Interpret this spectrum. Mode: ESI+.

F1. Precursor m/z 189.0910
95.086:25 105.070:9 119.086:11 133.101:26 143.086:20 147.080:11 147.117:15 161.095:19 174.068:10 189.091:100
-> Composition C12H13O2+; not identified further. Estimated probability 0.93. Retention time: 235 s.
Assigned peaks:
189.091: precursor
174.068: C11H10O2+•
161.095: C11H13O+ loss of CO
143.086: C11H11+ loss of CH2O2
133.101: C10H13+ loss of C2O2
119.086: C9H11+ loss of C3H2O2
105.070: C8H9+ loss of C4H4O2

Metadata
Organism or sample type: Rattus norvegicus
Acquired on: Q Exactive
Study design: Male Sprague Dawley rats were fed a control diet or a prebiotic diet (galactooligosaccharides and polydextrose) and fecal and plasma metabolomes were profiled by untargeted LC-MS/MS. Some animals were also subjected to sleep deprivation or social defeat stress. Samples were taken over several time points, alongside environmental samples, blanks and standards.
Treatment: control diet
Method: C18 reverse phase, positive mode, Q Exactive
Strain: Sprague Dawley
Extract: methanol-water methanol-water (1:1)
Time: time point 2
Latitude and longitude as deposited: 42.06 N, 87.67 W
Material: feces
Data set: ONR Primary - Stool and Plasma
